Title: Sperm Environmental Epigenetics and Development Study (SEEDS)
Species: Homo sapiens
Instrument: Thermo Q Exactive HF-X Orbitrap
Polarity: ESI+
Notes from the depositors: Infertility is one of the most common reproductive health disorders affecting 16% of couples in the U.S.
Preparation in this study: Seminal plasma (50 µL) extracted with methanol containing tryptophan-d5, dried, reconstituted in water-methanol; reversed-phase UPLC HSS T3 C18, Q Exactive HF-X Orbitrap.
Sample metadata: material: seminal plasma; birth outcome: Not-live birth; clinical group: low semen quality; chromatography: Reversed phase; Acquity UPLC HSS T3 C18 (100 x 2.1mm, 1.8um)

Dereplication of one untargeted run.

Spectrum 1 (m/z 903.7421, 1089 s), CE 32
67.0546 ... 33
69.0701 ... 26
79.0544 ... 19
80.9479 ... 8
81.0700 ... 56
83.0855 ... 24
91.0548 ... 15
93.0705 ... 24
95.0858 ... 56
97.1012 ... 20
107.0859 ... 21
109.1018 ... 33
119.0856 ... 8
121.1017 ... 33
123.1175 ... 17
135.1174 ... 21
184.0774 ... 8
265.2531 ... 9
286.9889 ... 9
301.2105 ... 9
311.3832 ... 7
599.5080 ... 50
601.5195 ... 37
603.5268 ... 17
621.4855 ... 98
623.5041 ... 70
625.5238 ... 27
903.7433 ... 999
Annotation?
Ion C57H100NaO6+, likely [M+Na]+ of C57H100O6; structure open. Class: Glycerolipids. Confidence 0.96.
Peaks: 67.0546 C5H7+; 69.0701 C5H9+; 79.0544 C6H7+; 81.0700 C6H9+; 83.0855 C6H11+; 91.0548 C7H7+; 93.0705 C7H9+; 95.0858 C7H11+; 97.1012 C7H13+; 107.0859 C8H11+; 109.1018 C8H13+; 119.0856 C9H11+; 121.1017 C9H13+; 123.1175 C9H15+; 135.1174 C10H15+; 265.2531 C18H33O+; 621.4855 C39H66NaO4+; 623.5041 C41H67O4+; 903.7433 C57H100NaO6+ (precursor)

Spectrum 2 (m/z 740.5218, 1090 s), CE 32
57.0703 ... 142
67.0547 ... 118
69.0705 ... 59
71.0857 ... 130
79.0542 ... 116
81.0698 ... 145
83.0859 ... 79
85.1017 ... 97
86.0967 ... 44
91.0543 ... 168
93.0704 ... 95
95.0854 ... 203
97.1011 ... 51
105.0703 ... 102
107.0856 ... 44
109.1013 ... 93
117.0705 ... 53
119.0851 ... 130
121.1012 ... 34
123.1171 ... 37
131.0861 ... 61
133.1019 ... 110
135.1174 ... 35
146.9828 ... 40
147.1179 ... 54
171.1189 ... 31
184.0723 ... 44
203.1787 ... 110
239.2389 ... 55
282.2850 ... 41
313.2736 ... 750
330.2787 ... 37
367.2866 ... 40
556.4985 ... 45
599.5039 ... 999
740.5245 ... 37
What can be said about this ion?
The ion is C41H75NO8P+. Class: Glycerophospholipids. Confidence 1.00.
Peaks: 57.0703 C4H9+; 67.0547 C5H7+; 69.0705 C5H9+; 71.0857 C5H11+; 79.0542 C6H7+; 81.0698 C6H9+; 83.0859 C6H11+; 85.1017 C6H13+; 86.0967 C5H12N+; 91.0543 C7H7+; 93.0704 C7H9+; 95.0854 C7H11+; 97.1011 C7H13+; 105.0703 C8H9+; 107.0856 C8H11+; 109.1013 C8H13+; 117.0705 C9H9+; 119.0851 C9H11+; 131.0861 C10H11+; 133.1019 C10H13+; 147.1179 C11H15+; 203.1787 C15H23+; 313.2736 C19H37O3+; 599.5039 C39H67O4+; 740.5245 C41H75NO8P+ (precursor)

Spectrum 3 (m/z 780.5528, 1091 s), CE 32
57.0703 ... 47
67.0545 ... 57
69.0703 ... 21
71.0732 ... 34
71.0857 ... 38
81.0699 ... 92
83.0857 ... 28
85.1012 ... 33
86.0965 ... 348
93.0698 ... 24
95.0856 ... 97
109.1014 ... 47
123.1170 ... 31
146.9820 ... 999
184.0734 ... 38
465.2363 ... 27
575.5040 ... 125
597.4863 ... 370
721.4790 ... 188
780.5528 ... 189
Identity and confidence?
The ion is C42H80NNaO8P+. Class: Glycerophospholipids. Confidence 0.96.
Peaks: 57.0703 C4H9+; 67.0545 C5H7+; 81.0699 C6H9+; 86.0965 C5H12N+; 95.0856 C7H11+; 109.1014 C8H13+; 146.9820 C2H5NaO4P+; 575.5040 C37H67O4+; 721.4790 C39H71NaO8P+ loss of C3H9N; 780.5528 C42H80NNaO8P+ (precursor)

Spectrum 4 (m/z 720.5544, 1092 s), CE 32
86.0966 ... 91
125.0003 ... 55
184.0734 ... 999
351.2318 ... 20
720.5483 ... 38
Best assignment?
PC 31:0, C39H78NO8P, [M+H]+; phosphatidylcholine by its class-specific fragments. Sum composition; the individual chains are not resolved.
Peaks: 86.0966 C5H12N+; 125.0003 C2H6O4P+; 184.0734 C5H15NO4P+; 720.5483 C39H79NO8P+ (precursor)

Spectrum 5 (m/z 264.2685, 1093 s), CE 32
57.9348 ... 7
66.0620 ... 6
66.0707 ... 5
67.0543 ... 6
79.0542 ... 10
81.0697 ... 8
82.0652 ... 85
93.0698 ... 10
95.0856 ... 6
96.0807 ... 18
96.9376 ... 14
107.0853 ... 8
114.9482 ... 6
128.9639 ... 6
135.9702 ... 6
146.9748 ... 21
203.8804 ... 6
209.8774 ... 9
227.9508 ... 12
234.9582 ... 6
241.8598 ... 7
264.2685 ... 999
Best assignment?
The ion is C18H34N+. May be an in-source fragment. Confidence 0.98.
Peaks: 67.0543 C5H7+; 79.0542 C6H7+; 81.0697 C6H9+; 82.0652 C5H8N+; 93.0698 C7H9+; 95.0856 C7H11+; 96.0807 C6H10N+; 107.0853 C8H11+; 264.2685 C18H34N+ (precursor)

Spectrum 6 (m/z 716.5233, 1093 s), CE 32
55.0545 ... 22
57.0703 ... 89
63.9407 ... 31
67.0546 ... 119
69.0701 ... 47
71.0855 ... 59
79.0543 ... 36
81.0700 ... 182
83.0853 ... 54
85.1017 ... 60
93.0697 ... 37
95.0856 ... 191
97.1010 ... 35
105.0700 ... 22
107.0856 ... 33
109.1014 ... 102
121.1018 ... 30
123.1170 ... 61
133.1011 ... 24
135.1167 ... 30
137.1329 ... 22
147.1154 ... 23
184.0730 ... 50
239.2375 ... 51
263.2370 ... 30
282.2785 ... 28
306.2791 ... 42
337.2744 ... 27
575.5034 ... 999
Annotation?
The ion is C39H75NO8P+. Class: Glycerophospholipids. Confidence 1.00.
Peaks: 57.0703 C4H9+; 67.0546 C5H7+; 69.0701 C5H9+; 71.0855 C5H11+; 81.0700 C6H9+; 83.0853 C6H11+; 85.1017 C6H13+; 95.0856 C7H11+; 109.1014 C8H13+; 123.1170 C9H15+; 184.0730 C5H15NO4P+; 239.2375 C16H31O+; 306.2791 C20H36NO+; 575.5034 C37H67O4+

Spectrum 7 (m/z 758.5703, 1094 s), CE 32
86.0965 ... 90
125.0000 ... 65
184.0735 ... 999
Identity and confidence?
Lipid PC 34:2 (C42H80NO8P, [M+H]+); chains and positions are not fixed. Confidence 0.98.
Peaks: 86.0965 C5H12N+; 125.0000 C2H6O4P+; 184.0735 C5H15NO4P+

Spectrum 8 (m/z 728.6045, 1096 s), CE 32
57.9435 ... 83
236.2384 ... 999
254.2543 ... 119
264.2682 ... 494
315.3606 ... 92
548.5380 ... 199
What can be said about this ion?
Lipid: HexCer 36:1;O2 (C42H81NO8, [M+H]+). Sum composition; the individual chains are not resolved.
Peaks: 236.2384 C16H30N+; 264.2682 C18H34N+
